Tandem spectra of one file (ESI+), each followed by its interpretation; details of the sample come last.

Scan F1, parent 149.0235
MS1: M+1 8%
93.034	4	C6H5O+ (C2O2 lost)
111.044	1
121.028	24	C7H5O2+ (CO lost)
121.039	6
149.023	100	C8H5O3+ precursor
-> Composition C8H5O3+; not identified further. Estimated probability 1.00. Retention time: 6.6 min. Energy setting: 30.

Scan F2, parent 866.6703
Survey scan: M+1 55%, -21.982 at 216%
500.319	2	C24H47NNaO8+
686.604	1
704.620	1	C44H82NO5+ (C4H11NaO5 lost)
866.670	100	C48H93NNaO10+ precursor
-> Likely formula C48H93NO10 ([M+Na]+, ion C48H93NNaO10+). Likely class: Sphingolipids. Estimated probability 0.97. Retention time: 6.7 min. Energy setting: 30.

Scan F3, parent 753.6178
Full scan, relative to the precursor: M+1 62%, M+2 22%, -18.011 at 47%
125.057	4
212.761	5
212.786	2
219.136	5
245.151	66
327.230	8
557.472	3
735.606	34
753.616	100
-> Unassigned. Retention time: 6.6 min. Energy setting: 30.

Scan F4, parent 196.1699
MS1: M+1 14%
81.070	1	C6H9+ (C6H13NO lost)
84.044	1	C4H6NO+ (C8H16 lost)
95.086	1	C7H11+ (C5H11NO lost)
196.170	100	C12H22NO+ precursor
-> Composition C12H22NO+; not identified further. Estimated probability 1.00. Retention time: 6.6 min. Energy setting: 30.

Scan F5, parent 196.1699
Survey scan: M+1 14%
81.070	1	C6H9+ (C6H13NO lost)
84.045	1	C4H6NO+ (C8H16 lost)
95.086	1	C7H11+ (C5H11NO lost)
196.170	100	C12H22NO+ precursor
-> Composition C12H22NO+; not identified further. Estimated probability 1.00. Retention time: 6.8 min. Energy setting: 30.

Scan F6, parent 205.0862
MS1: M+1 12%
121.029	2
149.023	100	C8H5O3+ (C4H8 lost)
-> Composition C12H13O3+; not identified further. May be an in-source fragment. Estimated probability 0.96. Retention time: 6.6 min. Energy setting: 30.

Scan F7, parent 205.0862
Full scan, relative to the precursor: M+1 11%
121.029	2
149.024	100	C8H5O3+ (C4H8 lost)
-> Composition C12H13O3+; not identified further. May be an in-source fragment. Estimated probability 1.00. Retention time: 6.7 min. Energy setting: 30.

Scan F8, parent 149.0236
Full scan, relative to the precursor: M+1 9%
89.111	1
93.033	3	C6H5O+ (C2O2 lost)
111.044	1
121.028	26	C7H5O2+ (CO lost)
121.040	5
149.024	100	C8H5O3+ precursor
-> Composition C8H5O3+; not identified further. Estimated probability 1.00. Retention time: 6.7 min. Energy setting: 30.

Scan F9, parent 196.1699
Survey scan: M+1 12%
81.070	1	C6H9+ (C6H13NO lost)
84.045	1	C4H6NO+ (C8H16 lost)
95.086	1	C7H11+ (C5H11NO lost)
196.170	100	C12H22NO+ precursor
-> Composition C12H22NO+; not identified further. Estimated probability 1.00. Retention time: 6.7 min. Energy setting: 30.

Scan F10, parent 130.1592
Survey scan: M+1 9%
74.096	11	C4H12N+ (C4H8 lost)
86.097	1
88.112	53	C5H14N+ (C3H6 lost)
130.159	100	C8H20N+ precursor
-> Composition C8H20N+; not identified further. Likely class: Organonitrogen compounds. Estimated probability 1.00. Retention time: 6.7 min. Energy setting: 30.

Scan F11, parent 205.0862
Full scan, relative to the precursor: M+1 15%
121.029	2
149.023	100	C8H5O3+ (C4H8 lost)
-> Composition C12H13O3+; not identified further. May be an in-source fragment. Estimated probability 1.00. Retention time: 6.7 min. Energy setting: 30.

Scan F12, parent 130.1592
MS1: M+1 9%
74.097	10	C4H12N+ (C4H8 lost)
88.112	52	C5H14N+ (C3H6 lost)
130.159	100	C8H20N+ precursor
-> Composition C8H20N+; not identified further. Likely class: Organonitrogen compounds. Estimated probability 1.00. Retention time: 6.7 min. Energy setting: 30.

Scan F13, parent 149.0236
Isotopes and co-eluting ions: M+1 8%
85.942	1
93.034	2	C6H5O+ (C2O2 lost)
111.044	1
121.028	24	C7H5O2+ (CO lost)
121.039	5
149.024	100	C8H5O3+ precursor
-> Composition C8H5O3+; not identified further. Estimated probability 1.00. Retention time: 6.7 min. Energy setting: 30.

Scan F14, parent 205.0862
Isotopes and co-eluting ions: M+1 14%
121.029	2
149.023	100	C8H5O3+ (C4H8 lost)
-> Composition C12H13O3+; not identified further. May be an in-source fragment. Estimated probability 0.97. Retention time: 6.6 min. Energy setting: 30.

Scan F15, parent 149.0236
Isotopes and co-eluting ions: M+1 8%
93.034	1	C6H5O+ (C2O2 lost)
107.945	1
111.044	1
121.029	23	C7H5O2+ (CO lost)
121.039	7
149.024	100	C8H5O3+ precursor
-> Composition C8H5O3+; not identified further. Estimated probability 1.00. Retention time: 6.8 min. Energy setting: 30.

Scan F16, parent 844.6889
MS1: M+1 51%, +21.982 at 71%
71.086	2
79.054	3
81.033	2
81.070	9	C6H9+
83.086	5	C6H11+
90.055	3
91.054	3
93.070	4	C7H9+
95.086	9	C7H11+
97.101	4
105.070	3
107.086	4
109.101	5	C8H13+
119.086	5	C9H11+
121.101	5
123.117	2
133.101	5	C10H13+
135.117	2
147.117	2
245.226	6	C18H29+
250.253	4	C17H32N+
262.253	47	C18H32N+
263.237	9	C18H31O+
280.264	43	C18H34NO+
298.274	17	C18H36NO2+
316.286	3
384.383	5	C24H50NO2+
426.393	2
628.602	4
646.614	21	C42H80NO3+ (C6H14O7 lost)
659.598	3
664.624	100	C42H82NO4+ (C6H12O6 lost)
682.635	42	C42H84NO5+ (C6H10O5 lost)
-> Likely formula C48H93NO10 ([M+H]+, ion C48H94NO10+). Likely class: Sphingolipids. Estimated probability 0.97. Retention time: 6.7 min. Energy setting: 30.

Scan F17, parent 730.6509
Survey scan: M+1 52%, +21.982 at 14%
79.054	12	C6H7+
81.070	100	C6H9+
83.085	10	C6H11+
91.055	17	C7H7+
93.070	45	C7H9+
95.086	81	C7H11+
97.101	5	C7H13+
105.070	30	C8H9+
107.086	57	C8H11+
109.101	84	C8H13+
119.085	39	C9H11+
121.101	58
123.099	5
123.117	22	C9H15+
131.085	5	C10H11+
133.101	26	C10H13+
135.117	42	C10H15+
137.096	7	C9H13O+
137.133	7	C10H17+
145.101	22	C11H13+
147.117	31	C11H15+
149.132	47	C11H17+
159.117	24	C12H15+
161.132	32	C12H17+
163.148	25	C12H19+
173.132	23	C13H17+
175.148	12	C13H19+
177.165	12	C13H21+
187.148	6	C14H19+
189.164	11	C14H21+
201.164	20	C15H21+
203.178	10
215.180	9	C16H23+
217.196	8	C16H25+
219.142	11
399.274	6
-> Likely formula C50H80O2 ([M+NH4]+, ion C50H84NO2+). Likely class: Prenol lipids. Estimated probability 0.92. Retention time: 6.6 min. Energy setting: 30.

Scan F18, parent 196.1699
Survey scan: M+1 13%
81.070	1	C6H9+ (C6H13NO lost)
84.044	1	C4H6NO+ (C8H16 lost)
95.085	1	C7H11+ (C5H11NO lost)
196.170	100	C12H22NO+ precursor
-> Composition C12H22NO+; not identified further. Estimated probability 1.00. Retention time: 6.7 min. Energy setting: 30.

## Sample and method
Source: Arabidopsis thaliana
Acquired on: Thermo Q Exactive HF hybrid Orbitrap
Material: plant tissue
Method: lipidomics, CSH C18, positive mode
Title: Arabidopsis Nit1 knockout metabolomics
